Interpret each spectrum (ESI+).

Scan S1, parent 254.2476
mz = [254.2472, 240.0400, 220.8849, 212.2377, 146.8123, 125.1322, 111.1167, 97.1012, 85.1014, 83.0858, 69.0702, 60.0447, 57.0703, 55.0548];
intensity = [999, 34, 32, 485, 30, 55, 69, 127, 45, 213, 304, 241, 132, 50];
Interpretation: Composition C16H32NO+; not identified further. Eluted at 5.8 min.
Fragment ions: 55.0548: C4H7+ | 57.0703: C4H9+ | 60.0447: C2H6NO+ | 69.0702: C5H9+ | 83.0858: C6H11+ | 85.1014: C6H13+ | 97.1012: C7H13+ | 111.1167: C8H15+ | 125.1322: C9H17+ | 212.2377: C14H30N+ (C2H2O lost) | 254.2472: C16H32NO+ (precursor)

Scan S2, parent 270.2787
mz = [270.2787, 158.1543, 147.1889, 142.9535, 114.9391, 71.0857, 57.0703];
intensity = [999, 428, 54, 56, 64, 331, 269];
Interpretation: C17H36NO+; most likely C17H35NO as [M+H]+. No structure assigned. Eluted at 10.8 min.
Structure candidates for C17H35NO [M+H]+, most likely first: N,N-bis(2-ethylhexyl)formamide, CCCCC(CC)CN(C=O)CC(CC)CCCC, p=17% | N,N-dioctylformamide, CCCCCCCCN(C=O)CCCCCCCC, p=6% | N-octylnonanamide, CCCCCCCCNC(=O)CCCCCCCC, p=4% | something else, p=73%
Fragment ions: 57.0703: C4H9+ | 71.0857: C5H11+ | 158.1543: C9H20NO+ | 270.2787: C17H36NO+ (precursor)

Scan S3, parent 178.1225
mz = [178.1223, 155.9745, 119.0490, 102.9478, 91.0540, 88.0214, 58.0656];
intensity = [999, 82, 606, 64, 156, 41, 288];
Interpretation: Composition C11H16NO+; not identified further. Eluted at 9.8 min.
Structure candidates for C11H16NO [M]+, most likely first: (3-formylphenyl)methyl-trimethylazanium, C[N+](C)(C)Cc1cccc(C=O)c1, p=18% | (2-formylphenyl)methyl-trimethylazanium, C[N+](C)(C)Cc1ccccc1C=O, p=18% | trimethyl(phenacyl)azanium, C[N+](C)(C)CC(=O)c1ccccc1, p=16% | (4-formylphenyl)methyl-trimethylazanium, C[N+](C)(C)Cc1ccc(C=O)cc1, p=4% | something else, p=44%
Fragment ions: 58.0656: C3H8N+ | 91.0540: C7H7+ (C4H9NO lost) | 119.0490: C8H7O+ (C3H9N lost) | 178.1223: C11H16NO+ (precursor)

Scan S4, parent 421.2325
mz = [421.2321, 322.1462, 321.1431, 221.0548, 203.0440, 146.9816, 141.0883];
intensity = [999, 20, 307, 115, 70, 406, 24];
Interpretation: C18H39NaO7P+; most likely C18H39O7P as [M+Na]+. No structure assigned. Likely class: Organic phosphoric acids and derivatives. Eluted at 10.6 min.
Fragment ions: 141.0883: C6H14NaO2+ | 146.9816: C2H5NaO4P+ | 203.0440: C6H13NaO4P+ | 221.0548: C6H15NaO5P+ | 321.1431: C12H27NaO6P+ | 421.2321: C18H39NaO7P+ (precursor)

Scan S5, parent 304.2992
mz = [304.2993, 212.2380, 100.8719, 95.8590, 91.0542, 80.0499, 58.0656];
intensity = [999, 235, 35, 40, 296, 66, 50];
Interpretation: [M]+ of C21H38N: Benzododecinium, CCCCCCCCCCCC[N+](C)(C)Cc1ccccc1, or an isomer much like it. Likely class: Benzene and substituted derivatives. Eluted at 5.9 min.
Structure candidates for C21H38N [M]+, most likely first: Benzododecinium, CCCCCCCCCCCC[N+](C)(C)Cc1ccccc1, p=47% | something else, p=53%
Fragment ions: 58.0656: C3H8N+ | 80.0499: C5H6N+ | 91.0542: C7H7+ | 212.2380: C14H30N+ (C7H8 lost) | 304.2993: C21H38N+ (precursor)

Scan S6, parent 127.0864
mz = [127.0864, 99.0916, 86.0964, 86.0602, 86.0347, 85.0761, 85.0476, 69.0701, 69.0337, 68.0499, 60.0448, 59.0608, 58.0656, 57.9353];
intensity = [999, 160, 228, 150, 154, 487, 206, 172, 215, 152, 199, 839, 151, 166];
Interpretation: C6H11N2O+; most likely C6H10N2O as [M+H]+. No structure assigned. Eluted at 5.8 min.
Structure candidates for C6H10N2O [M+H]+, most likely first: 2,4-dimethyl-4,5-dihydro-1H-pyrimidin-6-one, CC1=NC(C)CC(=O)N1, p=26% | 2-methyl-1,4,5,6-tetrahydro-1,3-diazepin-7-one, CC1=NCCCC(=O)N1, p=6% | something else, p=68%
Fragment ions: 58.0656: C3H8N+ (C3H3NO lost) | 59.0608: C2H7N2+ (C4H4O lost) | 60.0448: C2H6NO+ (C4H5N lost) | 68.0499: C4H6N+ (C2H5NO lost) | 69.0337: C4H5O+ (C2H6N2 lost) | 69.0701: C5H9+ (CH2N2O lost) | 85.0761: C4H9N2+ (C2H2O lost) | 86.0602: C4H8NO+ (C2H3N lost) | 99.0916: C5H11N2+ (CO lost) | 127.0864: C6H11N2O+ (precursor)

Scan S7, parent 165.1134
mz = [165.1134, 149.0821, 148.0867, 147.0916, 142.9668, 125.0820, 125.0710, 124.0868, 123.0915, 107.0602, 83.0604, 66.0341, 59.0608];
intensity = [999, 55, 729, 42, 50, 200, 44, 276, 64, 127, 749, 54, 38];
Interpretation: Composition C8H13N4+; not identified further. Eluted at 5.8 min.
Fragment ions: 59.0608: C2H7N2+ | 66.0341: C4H4N+ (C4H9N3 lost) | 83.0604: C4H7N2+ (C4H6N2 lost) | 107.0602: C6H7N2+ (C2H6N2 lost) | 123.0915: C7H11N2+ (CH2N2 lost) | 124.0868: C6H10N3+ (C2H3N lost) | 125.0820: C5H9N4+ (C3H4 lost) | 148.0867: C8H10N3+ (NH3 lost) | 149.0821: C7H9N4+ (CH4 lost) | 165.1134: C8H13N4+ (precursor)

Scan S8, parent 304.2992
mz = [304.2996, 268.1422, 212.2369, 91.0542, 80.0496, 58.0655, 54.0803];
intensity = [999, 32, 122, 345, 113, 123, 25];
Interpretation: [M]+ of C21H38N: Benzododecinium, CCCCCCCCCCCC[N+](C)(C)Cc1ccccc1, or an isomer much like it. Likely class: Benzene and substituted derivatives. Eluted at 13.9 min.
Structure candidates for C21H38N [M]+, most likely first: Benzododecinium, CCCCCCCCCCCC[N+](C)(C)Cc1ccccc1, p=47% | something else, p=53%
Fragment ions: 58.0655: C3H8N+ | 80.0496: C5H6N+ | 91.0542: C7H7+ | 212.2369: C14H30N+ (C7H8 lost) | 304.2996: C21H38N+ (precursor)

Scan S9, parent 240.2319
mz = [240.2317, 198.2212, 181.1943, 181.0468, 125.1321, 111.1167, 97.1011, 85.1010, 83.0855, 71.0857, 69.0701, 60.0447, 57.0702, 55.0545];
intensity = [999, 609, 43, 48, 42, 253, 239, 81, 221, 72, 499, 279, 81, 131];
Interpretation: Composition C15H30NO+; not identified further. Eluted at 13.8 min.
Fragment ions: 55.0545: C4H7+ | 57.0702: C4H9+ | 60.0447: C2H6NO+ | 69.0701: C5H9+ | 71.0857: C5H11+ | 83.0855: C6H11+ | 85.1010: C6H13+ | 97.1011: C7H13+ | 111.1167: C8H15+ | 125.1321: C9H17+ | 181.1943: C13H25+ (C2H5NO lost) | 198.2212: C13H28N+ (C2H2O lost) | 240.2317: C15H30NO+ (precursor)

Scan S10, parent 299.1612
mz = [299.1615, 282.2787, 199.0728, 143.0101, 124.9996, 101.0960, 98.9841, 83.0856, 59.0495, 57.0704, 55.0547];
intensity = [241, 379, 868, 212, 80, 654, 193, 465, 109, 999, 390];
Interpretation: Level 2: Bis(2-butoxyethyl) hydrogen phosphate | C12H27O6P | [M+H]+ | CCCCOCCOP(=O)(O)OCCOCCCC. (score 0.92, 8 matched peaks). Eluted at 10.6 min.
Fragment ions: 55.0547: C4H7+ | 57.0704: C4H9+ | 59.0495: C3H7O+ | 83.0856: C6H11+ | 98.9841: H4O4P+ | 101.0960: C6H13O+ | 143.0101: C2H8O5P+ | 199.0728: C6H16O5P+ | 299.1615: C12H28O6P+ (precursor)

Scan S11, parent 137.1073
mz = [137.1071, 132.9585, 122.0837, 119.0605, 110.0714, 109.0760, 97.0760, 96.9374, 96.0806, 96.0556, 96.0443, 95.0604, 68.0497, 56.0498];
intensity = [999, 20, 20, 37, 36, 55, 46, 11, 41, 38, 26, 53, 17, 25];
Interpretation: Composition C8H13N2+; not identified further. Eluted at 5.8 min.
Fragment ions: 56.0498: C3H6N+ (C5H7N lost) | 68.0497: C4H6N+ (C4H7N lost) | 95.0604: C5H7N2+ (C3H6 lost) | 96.0806: C6H10N+ (C2H3N lost) | 97.0760: C5H9N2+ (C3H4 lost) | 109.0760: C6H9N2+ (C2H4 lost) | 122.0837: C7H10N2+• | 137.1071: C8H13N2+ (precursor)

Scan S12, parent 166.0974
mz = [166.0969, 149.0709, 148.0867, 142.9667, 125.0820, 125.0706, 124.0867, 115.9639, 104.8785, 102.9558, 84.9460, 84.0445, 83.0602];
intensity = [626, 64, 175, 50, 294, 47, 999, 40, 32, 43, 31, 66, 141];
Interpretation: C8H12N3O+; most likely C8H11N3O as [M+H]+. No structure assigned. Eluted at 13.7 min.
Structure candidates for C8H11N3O [M+H]+, most likely first: N-(2,5-dimethylpyrimidin-4-yl)acetamide, CC(=O)Nc1nc(C)ncc1C (in silico), p=9% | CC(=O)Nc1cnc(C)nc1C (in silico), p=4% | CC(=O)Nc1nc(C)cnc1C (in silico), p=4% | something else, p=83%
Fragment ions: 83.0602: C4H7N2+ (C4H5NO lost) | 84.0445: C4H6NO+ (C4H6N2 lost) | 124.0867: C6H10N3+ (C2H2O lost) | 125.0706: C6H9N2O+ (C2H3N lost) | 148.0867: C8H10N3+ (H2O lost) | 149.0709: C8H9N2O+ (NH3 lost) | 166.0969: C8H12N3O+ (precursor)

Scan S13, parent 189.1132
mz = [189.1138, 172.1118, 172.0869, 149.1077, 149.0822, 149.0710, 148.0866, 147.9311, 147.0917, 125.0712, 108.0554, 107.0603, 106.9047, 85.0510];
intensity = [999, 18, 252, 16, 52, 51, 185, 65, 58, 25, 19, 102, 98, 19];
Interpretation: Composition C10H13N4+; not identified further. Eluted at 13.8 min.
Fragment ions: 107.0603: C6H7N2+ (C4H6N2 lost) | 108.0554: C5H6N3+ (C5H7N lost) | 147.0917: C9H11N2+ (CH2N2 lost) | 148.0866: C8H10N3+ (C2H3N lost) | 149.0822: C7H9N4+ (C3H4 lost) | 149.1077: C9H13N2+ (CN2 lost) | 172.0869: C10H10N3+ (NH3 lost) | 189.1138: C10H13N4+ (precursor)

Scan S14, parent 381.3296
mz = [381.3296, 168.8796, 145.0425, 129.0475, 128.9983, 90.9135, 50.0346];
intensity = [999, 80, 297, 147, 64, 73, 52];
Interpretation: No annotation. Eluted at 10.5 min.

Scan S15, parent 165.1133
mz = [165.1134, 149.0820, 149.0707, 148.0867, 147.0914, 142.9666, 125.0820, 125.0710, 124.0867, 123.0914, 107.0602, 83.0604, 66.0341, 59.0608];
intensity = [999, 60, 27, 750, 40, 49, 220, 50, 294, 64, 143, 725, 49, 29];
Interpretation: Composition C8H13N4+; not identified further. Eluted at 13.8 min.
Fragment ions: 66.0341: C4H4N+ (C4H9N3 lost) | 83.0604: C4H7N2+ (C4H6N2 lost) | 107.0602: C6H7N2+ (C2H6N2 lost) | 123.0914: C7H11N2+ (CH2N2 lost) | 124.0867: C6H10N3+ (C2H3N lost) | 125.0820: C5H9N4+ (C3H4 lost) | 148.0867: C8H10N3+ (NH3 lost) | 149.0820: C7H9N4+ (CH4 lost) | 165.1134: C8H13N4+ (precursor)

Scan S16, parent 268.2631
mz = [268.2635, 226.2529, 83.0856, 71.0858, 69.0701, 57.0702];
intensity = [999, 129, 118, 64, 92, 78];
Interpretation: Composition C17H34NO+; not identified further. Eluted at 10.4 min.
Fragment ions: 57.0702: C4H9+ | 69.0701: C5H9+ | 71.0858: C5H11+ | 83.0856: C6H11+ | 226.2529: C15H32N+ (C2H2O lost) | 268.2635: C17H34NO+ (precursor)

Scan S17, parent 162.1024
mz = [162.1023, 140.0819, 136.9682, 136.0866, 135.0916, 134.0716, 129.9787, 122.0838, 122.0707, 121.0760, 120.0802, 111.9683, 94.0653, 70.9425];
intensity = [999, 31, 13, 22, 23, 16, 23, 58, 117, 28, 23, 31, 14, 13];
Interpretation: Composition C9H12N3+; not identified further. Eluted at 5.8 min.
Fragment ions: 94.0653: C6H8N+ (C3H4N2 lost) | 120.0802: C8H10N+ (CH2N2 lost) | 121.0760: C7H9N2+ (C2H3N lost) | 122.0707: C6H8N3+ (C3H4 lost) | 122.0838: C7H10N2+• | 134.0716: C7H8N3+ (C2H4 lost) | 135.0916: C8H11N2+ (HCN lost) | 136.0866: C7H10N3+ (C2H2 lost) | 162.1023: C9H12N3+ (precursor)

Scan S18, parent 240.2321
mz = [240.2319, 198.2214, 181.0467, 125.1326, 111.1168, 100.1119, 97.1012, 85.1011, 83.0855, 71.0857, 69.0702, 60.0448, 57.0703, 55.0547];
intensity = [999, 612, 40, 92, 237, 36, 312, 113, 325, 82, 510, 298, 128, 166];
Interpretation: Composition C15H30NO+; not identified further. Eluted at 5.8 min.
Fragment ions: 55.0547: C4H7+ | 57.0703: C4H9+ | 60.0448: C2H6NO+ | 69.0702: C5H9+ | 71.0857: C5H11+ | 83.0855: C6H11+ | 85.1011: C6H13+ | 97.1012: C7H13+ | 100.1119: C6H14N+ | 111.1168: C8H15+ | 125.1326: C9H17+ | 198.2214: C13H28N+ (C2H2O lost) | 240.2319: C15H30NO+ (precursor)

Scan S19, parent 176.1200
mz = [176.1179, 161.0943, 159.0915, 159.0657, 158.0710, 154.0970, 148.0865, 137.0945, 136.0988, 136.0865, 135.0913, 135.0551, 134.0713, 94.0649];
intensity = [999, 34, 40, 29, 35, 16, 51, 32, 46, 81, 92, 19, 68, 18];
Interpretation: Composition C10H14N3+; not identified further. Eluted at 13.8 min.
Fragment ions: 94.0649: C6H8N+ (C4H6N2 lost) | 134.0713: C7H8N3+ (C3H6 lost) | 135.0913: C8H11N2+ (C2H3N lost) | 136.0865: C7H10N3+ (C3H4 lost) | 136.0988: C8H12N2+• | 137.0945: C7H11N3+• | 148.0865: C8H10N3+ (C2H4 lost) | 159.0915: C10H11N2+ (NH3 lost) | 161.0943: C9H11N3+• | 176.1179: C10H14N3+ (precursor)

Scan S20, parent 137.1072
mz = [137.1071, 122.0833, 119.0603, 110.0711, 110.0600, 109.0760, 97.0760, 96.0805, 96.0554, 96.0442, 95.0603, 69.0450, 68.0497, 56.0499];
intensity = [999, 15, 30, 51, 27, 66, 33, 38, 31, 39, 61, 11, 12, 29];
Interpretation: Composition C8H13N2+; not identified further. Eluted at 13.8 min.
Fragment ions: 56.0499: C3H6N+ (C5H7N lost) | 68.0497: C4H6N+ (C4H7N lost) | 69.0450: C3H5N2+ (C5H8 lost) | 95.0603: C5H7N2+ (C3H6 lost) | 96.0805: C6H10N+ (C2H3N lost) | 97.0760: C5H9N2+ (C3H4 lost) | 109.0760: C6H9N2+ (C2H4 lost) | 122.0833: C7H10N2+• | 137.1071: C8H13N2+ (precursor)

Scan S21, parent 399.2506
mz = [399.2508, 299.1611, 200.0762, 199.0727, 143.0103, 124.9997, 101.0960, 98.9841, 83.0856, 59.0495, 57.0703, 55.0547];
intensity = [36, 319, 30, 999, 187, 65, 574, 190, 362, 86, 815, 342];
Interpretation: [M+H]+ of C18H39O7P: Tri(butoxyethyl)phosphate, CCCCOCCOP(=O)(OCCOCCCC)OCCOCCCC, or an isomer much like it. Likely class: Organic phosphoric acids and derivatives. Eluted at 10.6 min.
Structure candidates for C18H39O7P [M+H]+, most likely first: Tri(butoxyethyl)phosphate, CCCCOCCOP(=O)(OCCOCCCC)OCCOCCCC, p=48% | something else, p=52%
Fragment ions: 55.0547: C4H7+ | 57.0703: C4H9+ | 59.0495: C3H7O+ | 83.0856: C6H11+ | 98.9841: H4O4P+ | 101.0960: C6H13O+ | 124.9997: C2H6O4P+ | 143.0103: C2H8O5P+ | 199.0727: C6H16O5P+ | 299.1611: C12H28O6P+ | 399.2508: C18H40O7P+ (precursor)

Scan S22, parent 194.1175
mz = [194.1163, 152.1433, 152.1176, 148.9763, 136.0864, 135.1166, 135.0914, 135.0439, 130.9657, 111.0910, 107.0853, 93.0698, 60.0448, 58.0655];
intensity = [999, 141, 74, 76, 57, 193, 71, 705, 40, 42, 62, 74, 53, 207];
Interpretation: Composition C11H16NO2+; not identified further. Eluted at 5.8 min.
Structure candidates for C11H16NO2 [M]+, most likely first: (4-carboxyphenyl)methyl-trimethylazanium, C[N+](C)(C)Cc1ccc(C(=O)O)cc1, p=21% | something else, p=79%
Fragment ions: 58.0655: C3H8N+ | 60.0448: C2H6NO+ | 93.0698: C7H9+ | 107.0853: C8H11+ (C3H5NO2 lost) | 135.0439: C8H7O2+ (C3H9N lost) | 135.1166: C10H15+ (CHNO2 lost) | 194.1163: C11H16NO2+ (precursor)

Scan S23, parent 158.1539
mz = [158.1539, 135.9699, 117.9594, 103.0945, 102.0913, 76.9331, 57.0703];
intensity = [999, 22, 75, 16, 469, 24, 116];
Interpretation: C9H20NO+; most likely C9H19NO as [M+H]+. No structure assigned. Eluted at 10.3 min.
Fragment ions: 57.0703: C4H9+ | 102.0913: C5H12NO+ (C4H8 lost) | 158.1539: C9H20NO+ (precursor)

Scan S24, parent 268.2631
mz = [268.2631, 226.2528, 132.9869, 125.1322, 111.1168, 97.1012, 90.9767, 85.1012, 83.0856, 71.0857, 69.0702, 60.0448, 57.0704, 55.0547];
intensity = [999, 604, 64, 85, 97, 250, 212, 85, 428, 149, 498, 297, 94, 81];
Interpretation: Ion formula probably C17H34NO+. Eluted at 5.8 min.
Fragment ions: 55.0547: C4H7+ | 57.0704: C4H9+ | 60.0448: C2H6NO+ | 69.0702: C5H9+ | 71.0857: C5H11+ | 83.0856: C6H11+ | 85.1012: C6H13+ | 97.1012: C7H13+ | 111.1168: C8H15+ | 125.1322: C9H17+ | 226.2528: C15H32N+ (C2H2O lost) | 268.2631: C17H34NO+ (precursor)

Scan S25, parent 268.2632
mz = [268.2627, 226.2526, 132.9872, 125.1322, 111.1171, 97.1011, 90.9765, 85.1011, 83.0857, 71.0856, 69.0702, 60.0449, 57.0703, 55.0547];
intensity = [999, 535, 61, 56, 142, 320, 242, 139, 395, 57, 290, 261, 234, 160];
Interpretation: Ion formula probably C17H34NO+. Eluted at 13.8 min.
Fragment ions: 55.0547: C4H7+ | 57.0703: C4H9+ | 60.0449: C2H6NO+ | 69.0702: C5H9+ | 71.0856: C5H11+ | 83.0857: C6H11+ | 85.1011: C6H13+ | 97.1011: C7H13+ | 111.1171: C8H15+ | 125.1322: C9H17+ | 226.2526: C15H32N+ (C2H2O lost) | 268.2627: C17H34NO+ (precursor)

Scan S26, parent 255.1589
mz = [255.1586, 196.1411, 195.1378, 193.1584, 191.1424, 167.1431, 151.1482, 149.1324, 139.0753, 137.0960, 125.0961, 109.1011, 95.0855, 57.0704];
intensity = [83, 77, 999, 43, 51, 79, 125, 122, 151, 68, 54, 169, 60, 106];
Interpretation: Composition C14H23O4+; not identified further. Eluted at 10.3 min.
Fragment ions: 57.0704: C4H9+ | 95.0855: C7H11+ | 109.1011: C8H13+ | 125.0961: C8H13O+ | 137.0960: C9H13O+ | 139.0753: C8H11O2+ | 149.1324: C11H17+ | 151.1482: C11H19+ | 167.1431: C11H19O+ (C3H4O3 lost) | 191.1424: C13H19O+ (CH2O2 + H2O lost) | 193.1584: C13H21O+ (CH2O3 lost) | 195.1378: C12H19O2+ (C2H4O2 lost) | 255.1586: C14H23O4+ (precursor)

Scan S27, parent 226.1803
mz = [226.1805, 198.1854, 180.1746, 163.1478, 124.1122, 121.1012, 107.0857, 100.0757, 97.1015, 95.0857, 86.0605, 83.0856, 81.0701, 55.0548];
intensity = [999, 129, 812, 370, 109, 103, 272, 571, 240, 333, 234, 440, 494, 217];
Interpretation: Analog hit: FA 13:1;O2 | [M+H-H2O]+ | delta -0.9840 | +HN -O. Ion formula C13H24NO2+. The formula is firmer than the structure. Eluted at 10.2 min.
Fragment ions: 55.0548: C4H7+ | 81.0701: C6H9+ | 83.0856: C6H11+ | 95.0857: C7H11+ | 97.1015: C7H13+ | 100.0757: C5H10NO+ | 107.0857: C8H11+ | 121.1012: C9H13+ | 124.1122: C8H14N+ | 163.1478: C12H19+ (CH5NO2 lost) | 180.1746: C12H22N+ (CH2O2 lost) | 226.1805: C13H24NO2+ (precursor)

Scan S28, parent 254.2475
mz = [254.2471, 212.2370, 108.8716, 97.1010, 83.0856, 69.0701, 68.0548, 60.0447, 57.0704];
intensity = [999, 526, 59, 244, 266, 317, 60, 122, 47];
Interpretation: Composition C16H32NO+; not identified further. Eluted at 13.8 min.
Fragment ions: 57.0704: C4H9+ | 60.0447: C2H6NO+ | 69.0701: C5H9+ | 83.0856: C6H11+ | 97.1010: C7H13+ | 212.2370: C14H30N+ (C2H2O lost) | 254.2471: C16H32NO+ (precursor)

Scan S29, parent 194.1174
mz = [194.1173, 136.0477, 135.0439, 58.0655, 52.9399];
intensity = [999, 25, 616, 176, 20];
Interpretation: C11H16NO2+; most likely C11H15NO2 as [M+H]+. No structure assigned. Eluted at 14.8 min.
Structure candidates for C11H15NO2 [M+H]+, most likely first: 1,3-Benzodioxolylbutanamine, CCC(N)Cc1ccc2c(c1)OCO2, p=11% | 3-[[ethyl(methyl)amino]methyl]benzoic acid, CCN(C)Cc1cccc(C(=O)O)c1, p=5% | CNC(C)Cc1cccc(C(=O)O)c1 (in silico), p=4% | something else, p=80%
Fragment ions: 58.0655: C3H8N+ | 135.0439: C8H7O2+ (C3H9N lost) | 194.1173: C11H16NO2+ (precursor)

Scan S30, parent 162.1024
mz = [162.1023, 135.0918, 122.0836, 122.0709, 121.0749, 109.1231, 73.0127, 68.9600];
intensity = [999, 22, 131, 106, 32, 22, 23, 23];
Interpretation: Composition C9H12N3+; not identified further. Eluted at 13.7 min.
Fragment ions: 122.0709: C6H8N3+ (C3H4 lost) | 122.0836: C7H10N2+• | 135.0918: C8H11N2+ (HCN lost) | 162.1023: C9H12N3+ (precursor)

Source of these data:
MS platform: Q Exactive
Sample: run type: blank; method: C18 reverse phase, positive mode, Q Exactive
Data set: ONR Primary - Stool
Tags: sleep, GNPS, ONR, Stool, Metabolomics
